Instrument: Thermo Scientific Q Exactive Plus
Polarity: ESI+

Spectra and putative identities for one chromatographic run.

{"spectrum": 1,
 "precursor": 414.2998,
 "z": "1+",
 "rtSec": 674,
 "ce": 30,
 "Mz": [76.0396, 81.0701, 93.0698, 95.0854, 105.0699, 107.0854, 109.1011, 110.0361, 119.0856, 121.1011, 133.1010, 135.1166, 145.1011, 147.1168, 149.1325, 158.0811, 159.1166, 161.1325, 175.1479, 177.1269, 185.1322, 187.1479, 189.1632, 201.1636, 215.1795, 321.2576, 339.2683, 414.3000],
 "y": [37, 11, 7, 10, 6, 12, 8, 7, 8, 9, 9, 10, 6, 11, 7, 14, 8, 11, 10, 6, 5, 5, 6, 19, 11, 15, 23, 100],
 "assignment": ["C2H6NO2+", "C6H9+", "C7H9+", "C7H11+", "C8H9+", "C8H11+", "C8H13+", "C6H6O2+•", "C9H11+", "C9H13+", "", "C10H15+", "C11H13+", "C11H15+", "C11H17+", "C7H12NO3+", "C12H15+", "C12H17+", "C13H19+", "C12H17O+", "C14H17+", "C14H19+", "C14H21+", "C15H21+", "C16H23+", "C24H33+ (C2H7NO3 lost)", "C24H35O+ (C2H5NO2 lost)", "C26H40NO3+ precursor"]}
Annotation: Ion formula C26H40NO3+; adduct and structure open. Likely class: Steroids and steroid derivatives. Estimated probability 1.00.

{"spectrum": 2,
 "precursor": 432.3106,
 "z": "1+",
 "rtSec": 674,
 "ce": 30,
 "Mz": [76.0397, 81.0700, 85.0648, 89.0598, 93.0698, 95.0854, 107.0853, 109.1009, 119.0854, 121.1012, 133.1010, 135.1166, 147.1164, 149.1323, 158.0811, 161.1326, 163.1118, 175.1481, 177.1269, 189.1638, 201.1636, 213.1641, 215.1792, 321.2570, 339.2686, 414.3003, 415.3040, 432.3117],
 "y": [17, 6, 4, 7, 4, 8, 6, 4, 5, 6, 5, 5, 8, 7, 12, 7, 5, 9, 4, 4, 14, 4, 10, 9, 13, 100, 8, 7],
 "assignment": ["C2H6NO2+", "C6H9+", "", "", "C7H9+", "C7H11+", "C8H11+", "C8H13+", "C9H11+", "C9H13+", "", "C10H15+", "C11H15+", "C11H17+", "C7H12NO3+ (*C(C)CCC(=O)NCC(=O)O)", "C12H17+", "C11H15O+", "C13H19+", "C12H17O+", "C14H21+", "C15H21+", "C16H21+", "C16H23+", "C24H33+", "C24H35O+ (C2H7NO3 lost)", "C26H40NO3+ (H2O lost)", "", "C26H42NO4+ precursor"]}
Annotation: Neutral formula C26H43NO5 ([M+H-H2O]+); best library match Glycoursodeoxycholic acid, SMILES CC(CCC(=O)NCC(=O)O)C1CCC2C3C(O)CC4CC(O)CCC4(C)C3CCC12C. (Lipids and lipid-like molecules / Steroids and steroid derivatives)

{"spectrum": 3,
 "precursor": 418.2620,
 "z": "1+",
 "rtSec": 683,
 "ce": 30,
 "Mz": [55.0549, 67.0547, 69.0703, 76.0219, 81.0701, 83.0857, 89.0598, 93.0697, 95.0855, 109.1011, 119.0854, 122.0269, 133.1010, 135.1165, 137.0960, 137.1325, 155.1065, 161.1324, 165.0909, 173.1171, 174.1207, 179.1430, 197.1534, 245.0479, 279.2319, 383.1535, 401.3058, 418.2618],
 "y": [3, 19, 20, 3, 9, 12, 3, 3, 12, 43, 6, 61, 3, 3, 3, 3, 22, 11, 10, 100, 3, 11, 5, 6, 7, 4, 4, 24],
 "assignment": ["", "C5H7+", "C5H9+", "", "C6H9+", "C6H11+", "", "", "C7H11+", "C8H13+", "C9H11+", "C3H8NO2S+", "", "", "", "", "C9H15O2+", "C12H17+", "C10H13O2+", "C9H17O3+", "", "C12H19O+", "C12H21O2+", "", "C18H31O2+", "", "", "C21H40NO5S+ precursor"]}
Annotation: C21H40NO5S+; most likely C21H39NO5S as [M+H]+. No structure assigned. Likely class: Fatty Acyls. Estimated probability 0.93.

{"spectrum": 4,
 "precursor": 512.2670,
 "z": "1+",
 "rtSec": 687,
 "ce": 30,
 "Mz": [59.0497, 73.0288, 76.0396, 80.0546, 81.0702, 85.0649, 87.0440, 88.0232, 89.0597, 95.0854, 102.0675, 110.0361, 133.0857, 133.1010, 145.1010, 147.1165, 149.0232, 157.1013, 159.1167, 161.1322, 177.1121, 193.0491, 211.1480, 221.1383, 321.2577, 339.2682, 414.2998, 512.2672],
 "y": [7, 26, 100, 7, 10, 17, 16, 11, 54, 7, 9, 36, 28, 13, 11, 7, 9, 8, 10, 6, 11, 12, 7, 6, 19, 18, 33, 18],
 "assignment": ["C3H7O+", "C3H5O2+", "C2H6NO2+", "", "C6H9+", "C5H9O+", "C4H7O2+", "", "", "C7H11+", "", "C6H6O2+•", "", "", "C11H13+", "C11H15+", "C8H5O3+", "C12H13+", "C12H15+", "C12H17+", "", "C10H9O4+", "C16H19+", "", "C24H33+", "C24H35O+", "C26H40NO3+ (H2O4S lost)", "C26H42NO7S+ precursor"]}
Annotation: Ion formula C26H42NO7S+; adduct and structure open. Likely class: Steroids and steroid derivatives. Estimated probability 0.92.
Possible structures (probability): CC(CCC(=O)NCC(=O)O)C1CCC2C3CC=C4CC(OS(=O)(=O)O)CCC4(C)C3CCC12C as [M+H]+ (0.12) | CC(CCC(=O)NCC(=O)O)C1CCC2C3C(O)CC4CC(OS(=O)(=O)O)CCC4(C)C3CCC12C as [M+H-H2O]+ (0.04) | other (0.84)

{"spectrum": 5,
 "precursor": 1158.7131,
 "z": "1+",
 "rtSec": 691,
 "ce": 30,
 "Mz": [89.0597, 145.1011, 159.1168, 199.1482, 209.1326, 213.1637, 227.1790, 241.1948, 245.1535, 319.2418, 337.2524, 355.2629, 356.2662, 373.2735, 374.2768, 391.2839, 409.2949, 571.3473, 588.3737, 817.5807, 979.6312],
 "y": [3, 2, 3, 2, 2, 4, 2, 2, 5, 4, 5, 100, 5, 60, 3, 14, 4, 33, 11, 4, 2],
 "assignment": ["", "", "", "", "", "C16H21+", "", "", "C16H21O2+", "", "C24H33O+", "C24H35O2+", "", "C24H37O3+", "", "C24H39O4+", "C24H41O5+", "", "", "C48H81O10+", ""]}
Annotation: C60H104NO20+; most likely C30H50O10 as [2M+NH4]+. No structure assigned. Another ion of the same compound would help confirm this. Estimated probability 0.92.

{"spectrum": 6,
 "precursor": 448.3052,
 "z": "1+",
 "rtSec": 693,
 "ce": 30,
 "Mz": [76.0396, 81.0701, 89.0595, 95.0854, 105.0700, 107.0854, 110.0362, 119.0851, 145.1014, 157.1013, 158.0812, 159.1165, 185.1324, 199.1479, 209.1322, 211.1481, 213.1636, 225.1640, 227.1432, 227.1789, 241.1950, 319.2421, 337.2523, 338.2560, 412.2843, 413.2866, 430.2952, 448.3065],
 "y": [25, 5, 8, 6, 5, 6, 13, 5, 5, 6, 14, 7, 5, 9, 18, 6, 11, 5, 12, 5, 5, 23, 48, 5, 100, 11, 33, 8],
 "assignment": ["C2H6NO2+", "C6H9+", "", "C7H11+", "C8H9+", "C8H11+", "", "C9H11+", "C11H13+", "C12H13+", "C7H12NO3+ (*C(C)CCC(=O)NCC(=O)O)", "C12H15+", "C14H17+", "C15H19+", "C16H17+", "C16H19+", "C16H21+", "C17H21+", "C16H19O+", "C17H23+", "C18H25+", "C24H31+", "C24H33O+", "", "C26H38NO3+ (2 H2O lost)", "", "C26H40NO4+ (H2O lost)", "C26H42NO5+ precursor"]}
Annotation: C26H43NO6, seen as [M+H-H2O]+. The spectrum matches glycocholic acid, CC(CCC(=O)NCC(=O)O)C1CCC2C3C(O)CC4CC(O)CCC4(C)C3CC(O)C12C (MSI level 2). Belongs to Lipids and lipid-like molecules > Steroids and steroid derivatives.

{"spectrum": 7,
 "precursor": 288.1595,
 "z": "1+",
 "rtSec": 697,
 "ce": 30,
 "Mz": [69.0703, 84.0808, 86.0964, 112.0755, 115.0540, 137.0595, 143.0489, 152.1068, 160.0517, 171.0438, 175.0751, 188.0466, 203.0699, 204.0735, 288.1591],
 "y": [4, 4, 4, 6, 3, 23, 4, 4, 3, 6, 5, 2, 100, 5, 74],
 "assignment": ["", "", "C5H12N+", "C6H10NO+", "", "C8H9O2+", "C10H7O+", "C9H14NO+", "", "C11H7O2+", "C11H11O2+", "", "C12H11O3+ (C5H11N lost)", "", "C17H22NO3+ precursor"]}
Annotation: Ion formula C17H22NO3+; adduct and structure open. Likely class: Phenols. Estimated probability 1.00.

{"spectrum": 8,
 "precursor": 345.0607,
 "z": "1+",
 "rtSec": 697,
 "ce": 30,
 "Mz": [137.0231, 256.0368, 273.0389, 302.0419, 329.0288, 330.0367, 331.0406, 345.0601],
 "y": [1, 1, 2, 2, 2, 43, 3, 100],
 "assignment": ["", "", "", "", "C16H9O8+ (CH4 lost)", "C16H10O8+•", "", "C17H13O8+ precursor"]}
Annotation: Ion formula C17H13O8+; adduct and structure open. Likely class: Flavonoids. Estimated probability 0.99.

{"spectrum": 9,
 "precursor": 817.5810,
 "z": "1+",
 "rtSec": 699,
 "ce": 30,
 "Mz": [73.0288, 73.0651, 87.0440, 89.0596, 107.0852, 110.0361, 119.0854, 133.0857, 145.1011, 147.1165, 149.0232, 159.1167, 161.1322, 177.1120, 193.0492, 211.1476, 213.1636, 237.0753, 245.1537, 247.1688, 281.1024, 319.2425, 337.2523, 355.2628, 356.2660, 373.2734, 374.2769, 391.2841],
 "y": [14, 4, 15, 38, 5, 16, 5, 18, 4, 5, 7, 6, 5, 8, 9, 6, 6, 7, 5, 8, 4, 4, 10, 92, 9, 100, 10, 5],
 "assignment": ["", "", "", "", "C8H11+", "", "C9H11+", "", "C11H13+", "C11H15+", "", "C12H15+", "C12H17+", "", "", "C16H19+", "C16H21+", "", "C16H21O2+", "C16H23O2+", "", "C24H31+", "C24H33O+", "C24H35O2+", "", "C24H37O3+", "", "C24H39O4+"]}
Annotation: [2M+H]+ of C24H40O5. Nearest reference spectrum cholic acid, C12CC(O)C3(C)C(C(C)CCC(=O)O)CCC3C1C(O)CC1CC(O)CCC12C; the fit is partial, so an isomer is as likely. Ambiguous: Muricholic acid (CC(CCC(=O)O)C1CCC2C3C(O)C(O)C4CC(O)CCC4(C)C3CCC12C) fits too. Belongs to Steroids and steroid derivatives.

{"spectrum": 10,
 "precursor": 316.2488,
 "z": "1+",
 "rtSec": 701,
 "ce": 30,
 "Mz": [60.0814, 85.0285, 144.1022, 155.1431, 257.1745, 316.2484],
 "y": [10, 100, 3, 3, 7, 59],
 "assignment": ["C3H10N+", "C4H5O2+", "C7H14NO2+", "C10H19O+", "C14H25O4+ (C3H9N lost)", "C17H34NO4+ precursor"]}
Annotation: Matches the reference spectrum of CAR 10:0: C17H33NO4, ion [M+H]+. (acylcarnitine)

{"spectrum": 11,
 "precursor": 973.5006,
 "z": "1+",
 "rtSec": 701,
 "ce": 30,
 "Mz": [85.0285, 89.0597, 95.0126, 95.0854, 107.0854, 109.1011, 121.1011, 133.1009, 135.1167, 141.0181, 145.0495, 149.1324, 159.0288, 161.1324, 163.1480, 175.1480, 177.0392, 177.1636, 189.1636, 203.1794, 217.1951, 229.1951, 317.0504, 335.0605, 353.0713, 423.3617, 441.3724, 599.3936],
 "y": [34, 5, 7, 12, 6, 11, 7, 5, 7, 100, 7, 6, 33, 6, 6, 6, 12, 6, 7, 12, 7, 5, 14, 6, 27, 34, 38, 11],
 "assignment": ["C4H5O2+", "C4H9O2+", "C5H3O2+", "C7H11+", "C8H11+", "C8H13+", "C9H13+", "", "C10H15+", "C6H5O4+", "C6H9O4+", "C11H17+", "C6H7O5+", "C12H17+", "C12H19+", "C13H19+", "C6H9O6+", "C13H21+", "C14H21+", "C15H23+", "C16H25+", "C17H25+", "C12H13O10+", "C12H15O11+", "C12H17O12+", "C30H47O+", "C30H49O2+", "C36H55O7+"]}
Annotation: C48H77O20+; most likely C48H76O20 as [M+H]+. No structure assigned. Estimated probability 0.97.

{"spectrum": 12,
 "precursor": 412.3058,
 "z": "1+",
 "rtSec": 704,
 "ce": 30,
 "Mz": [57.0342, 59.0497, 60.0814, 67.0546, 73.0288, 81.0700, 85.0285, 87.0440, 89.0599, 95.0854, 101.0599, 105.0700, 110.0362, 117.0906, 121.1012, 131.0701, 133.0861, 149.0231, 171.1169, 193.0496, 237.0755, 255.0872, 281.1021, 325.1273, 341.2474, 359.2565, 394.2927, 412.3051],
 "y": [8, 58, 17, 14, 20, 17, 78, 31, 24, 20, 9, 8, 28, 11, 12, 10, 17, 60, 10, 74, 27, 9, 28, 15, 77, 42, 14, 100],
 "assignment": ["C3H5O+", "C3H7O+", "C3H10N+", "C5H7+", "C3H5O2+", "C6H9+", "C4H5O2+", "C4H7O2+", "", "C7H11+", "C5H9O2+", "C8H9+", "C6H6O2+•", "C6H13O2+", "C9H13+", "C6H11O3+", "", "C8H5O3+", "C13H15+", "C10H9O4+", "", "", "", "", "C23H33O2+ (H9NO3 lost)", "C23H35O3+ (2 H2O + NH3 lost)", "", "C23H42NO5+ precursor"]}
Annotation: Level 3: CAR 16:2;O | C23H41NO5 | [M+H]+. The places of the oxygens and of any double bond are not determined.
